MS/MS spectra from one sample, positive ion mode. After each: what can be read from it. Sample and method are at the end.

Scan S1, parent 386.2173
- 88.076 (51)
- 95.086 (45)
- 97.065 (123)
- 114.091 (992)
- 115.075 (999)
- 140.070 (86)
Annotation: Fragment formulas: 115.075 C6H11O2+, 97.065 C6H9O+, 95.086 C7H11+. The ion is best explained as C19H32NO7+. Elutes at 262 s.

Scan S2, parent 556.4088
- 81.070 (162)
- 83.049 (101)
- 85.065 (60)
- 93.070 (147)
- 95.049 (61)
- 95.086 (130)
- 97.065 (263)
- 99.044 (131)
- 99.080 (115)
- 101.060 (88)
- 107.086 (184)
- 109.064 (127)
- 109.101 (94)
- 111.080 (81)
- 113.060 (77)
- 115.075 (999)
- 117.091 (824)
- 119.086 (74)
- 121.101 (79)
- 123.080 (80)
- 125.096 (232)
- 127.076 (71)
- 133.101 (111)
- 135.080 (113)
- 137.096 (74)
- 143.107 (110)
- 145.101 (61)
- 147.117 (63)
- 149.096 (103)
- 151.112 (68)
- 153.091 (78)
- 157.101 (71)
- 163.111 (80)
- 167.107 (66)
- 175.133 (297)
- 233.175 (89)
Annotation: Fragment formulas: 175.133 C9H19O3+, 117.091 C6H13O2+, 115.075 C6H11O2+, 97.065 C6H9O+. Ion C27H58NO10+, likely [M+NH4]+ of C27H54O10; structure open. Elutes at 288 s.

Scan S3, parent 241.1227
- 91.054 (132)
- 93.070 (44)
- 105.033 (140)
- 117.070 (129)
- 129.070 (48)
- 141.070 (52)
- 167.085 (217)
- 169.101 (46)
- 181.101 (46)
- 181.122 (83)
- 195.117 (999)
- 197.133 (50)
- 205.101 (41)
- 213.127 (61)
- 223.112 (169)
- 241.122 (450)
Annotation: Fragment formulas: 223.112 C16H15O+, 195.117 C15H15+, 167.085 C13H11+, 117.070 C9H9+, 105.033 C7H5O+, 91.054 C7H7+. Composition C16H17O2+; not identified further. Elutes at 259 s.

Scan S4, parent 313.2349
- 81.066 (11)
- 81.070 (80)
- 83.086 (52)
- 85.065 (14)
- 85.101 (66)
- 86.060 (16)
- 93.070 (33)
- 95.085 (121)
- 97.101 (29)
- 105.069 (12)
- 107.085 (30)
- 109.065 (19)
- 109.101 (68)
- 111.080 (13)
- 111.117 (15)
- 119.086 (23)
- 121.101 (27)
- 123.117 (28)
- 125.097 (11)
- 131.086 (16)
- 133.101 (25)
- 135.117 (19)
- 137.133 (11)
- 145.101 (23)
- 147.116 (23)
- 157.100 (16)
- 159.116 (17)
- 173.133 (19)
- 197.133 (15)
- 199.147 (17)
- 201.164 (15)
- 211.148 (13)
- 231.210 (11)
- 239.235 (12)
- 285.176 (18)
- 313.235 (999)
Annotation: Ion C16H34NaO4+, likely [M+Na]+ of C16H34O4; structure open. Class: Organooxygen compounds. Another ion of the same compound would help confirm this. Elutes at 354 s.

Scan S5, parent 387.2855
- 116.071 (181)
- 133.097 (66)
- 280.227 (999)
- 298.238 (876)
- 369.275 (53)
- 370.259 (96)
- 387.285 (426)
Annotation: Peaks explained: 370.259 C20H36NO5+, 369.275 C20H37N2O4+, 298.238 C17H32NO3+, 280.227 C17H30NO2+, 133.097 C5H13N2O2+, 116.071 C5H10NO2+. Tentative composition C20H39N2O5+. Elutes at 269 s.

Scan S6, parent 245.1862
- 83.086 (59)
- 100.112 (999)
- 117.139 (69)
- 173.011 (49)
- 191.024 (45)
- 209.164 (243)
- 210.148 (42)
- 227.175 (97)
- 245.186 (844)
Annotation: Assigned ions: 227.175 C12H23N2O2+, 209.164 C12H21N2O+, 117.139 C6H17N2+, 100.112 C6H14N+. Ion C12H25N2O3+, likely [M+H]+ of C12H24N2O3; structure open. Elutes at 35 s.
Chance of each structure for C12H24N2O3 [M+H]+: 6-(6-aminohexylamino)-6-oxohexanoic acid, NCCCCCCNC(=O)CCCCC(=O)O (in silico) (0.22); something else (0.78)

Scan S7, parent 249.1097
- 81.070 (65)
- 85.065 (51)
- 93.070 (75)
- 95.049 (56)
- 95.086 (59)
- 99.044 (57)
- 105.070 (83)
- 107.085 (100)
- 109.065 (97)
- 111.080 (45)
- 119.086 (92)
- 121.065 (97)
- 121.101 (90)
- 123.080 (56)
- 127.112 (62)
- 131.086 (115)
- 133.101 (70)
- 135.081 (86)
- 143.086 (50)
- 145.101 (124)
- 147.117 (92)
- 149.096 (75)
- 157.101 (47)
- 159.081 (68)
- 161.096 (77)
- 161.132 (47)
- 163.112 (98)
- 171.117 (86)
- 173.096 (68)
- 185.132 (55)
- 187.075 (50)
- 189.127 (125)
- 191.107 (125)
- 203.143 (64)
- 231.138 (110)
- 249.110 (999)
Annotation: Ion C12H18NaO4+, likely [M+Na]+ of C12H18O4; structure open. Another ion of the same compound would help confirm this. Elutes at 222 s.

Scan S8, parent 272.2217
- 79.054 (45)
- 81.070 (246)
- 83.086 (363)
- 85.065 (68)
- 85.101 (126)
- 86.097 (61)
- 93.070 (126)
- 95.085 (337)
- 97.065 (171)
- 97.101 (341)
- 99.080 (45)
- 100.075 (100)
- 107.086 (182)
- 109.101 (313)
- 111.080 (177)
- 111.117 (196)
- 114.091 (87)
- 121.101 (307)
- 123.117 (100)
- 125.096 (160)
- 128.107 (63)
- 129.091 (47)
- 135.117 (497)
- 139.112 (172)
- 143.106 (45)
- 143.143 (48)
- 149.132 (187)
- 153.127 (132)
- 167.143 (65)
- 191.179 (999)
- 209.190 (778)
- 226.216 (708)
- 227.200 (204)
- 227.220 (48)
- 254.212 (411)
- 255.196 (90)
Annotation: Assigned ions: 226.216 C14H28NO+, 209.190 C14H25O+, 191.179 C14H23+, 135.117 C10H15+. Composition C15H30NO3+; not identified further. Elutes at 310 s.

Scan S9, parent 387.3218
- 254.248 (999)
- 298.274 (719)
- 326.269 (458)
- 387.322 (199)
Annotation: Peaks explained: 326.269 C19H36NO3+, 298.274 C18H36NO2+, 254.248 C16H32NO+. Ion C21H43N2O4+, likely [M+H]+ of C21H42N2O4; structure open. Elutes at 309 s.
Chance of each structure for C21H42N2O4 [M+H]+: CCCCCCCCCCCCCC(=O)NCCN(CCO)CCC(=O)O (0.14); CCCCCCCCCCCCCC(=O)NCCN(CCO)C(C)C(=O)O (0.10); something else (0.76)

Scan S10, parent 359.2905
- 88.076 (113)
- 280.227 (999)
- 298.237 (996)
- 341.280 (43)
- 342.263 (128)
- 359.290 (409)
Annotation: Main product ions: 298.237 C17H32NO3+, 280.227 C17H30NO2+. Ion C19H39N2O4+, likely [M+H]+ of C19H38N2O4; structure open. Elutes at 266 s.

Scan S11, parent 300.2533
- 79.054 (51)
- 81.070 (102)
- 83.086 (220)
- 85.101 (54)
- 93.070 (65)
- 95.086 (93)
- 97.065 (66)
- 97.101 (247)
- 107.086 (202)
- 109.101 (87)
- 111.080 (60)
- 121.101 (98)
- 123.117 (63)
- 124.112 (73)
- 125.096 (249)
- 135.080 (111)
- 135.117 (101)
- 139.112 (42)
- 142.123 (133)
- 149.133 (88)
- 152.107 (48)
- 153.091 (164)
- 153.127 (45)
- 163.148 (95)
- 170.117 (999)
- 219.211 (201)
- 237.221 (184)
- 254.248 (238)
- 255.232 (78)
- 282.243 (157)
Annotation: Peaks explained: 170.117 C9H16NO2+, 125.096 C8H13O+, 97.101 C7H13+. Ion C17H34NO3+, likely [M+H]+ of C17H33NO3; structure open. Class: Fatty Acyls. Elutes at 350 s.
Chance of each structure for C17H33NO3 [M+H]+: CCCCCCCCOC(=O)CCCCCCCC(N)=O (in silico) (0.11); 9-(octylamino)-9-oxononanoic acid, CCCCCCCCNC(=O)CCCCCCCC(=O)O (0.05); something else (0.84)

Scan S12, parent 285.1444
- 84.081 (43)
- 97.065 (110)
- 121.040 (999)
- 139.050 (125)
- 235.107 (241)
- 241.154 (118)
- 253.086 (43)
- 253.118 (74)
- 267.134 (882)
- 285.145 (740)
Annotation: Fragment formulas: 267.134 C13H19N2O4+, 241.154 C12H21N2O3+, 235.107 C12H15N2O3+, 139.050 C6H7N2O2+, 121.040 C6H5N2O+, 97.065 C6H9O+. Composition C13H21N2O5+; not identified further. Elutes at 33 s.

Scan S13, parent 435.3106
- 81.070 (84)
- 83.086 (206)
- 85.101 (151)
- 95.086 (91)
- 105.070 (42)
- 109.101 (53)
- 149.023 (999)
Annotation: Tentative composition C26H43O5+. Another ion of the same compound would help confirm this. Elutes at 448 s.

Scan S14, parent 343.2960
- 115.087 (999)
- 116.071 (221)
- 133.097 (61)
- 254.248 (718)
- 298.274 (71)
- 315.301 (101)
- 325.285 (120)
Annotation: Fragment formulas: 254.248 C16H32NO+, 116.071 C5H10NO2+, 115.087 C5H11N2O+. Composition C19H39N2O3+; not identified further. Elutes at 343 s.

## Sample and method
Species named by the depositors: Homo sapiens
MS platform: Q Exactive
Preparation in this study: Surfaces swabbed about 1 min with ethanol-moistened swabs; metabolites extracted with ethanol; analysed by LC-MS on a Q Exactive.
Extract: ethanol
Setting: house
Material: surface swab
Dataset: Homechem LCMS data
Tags: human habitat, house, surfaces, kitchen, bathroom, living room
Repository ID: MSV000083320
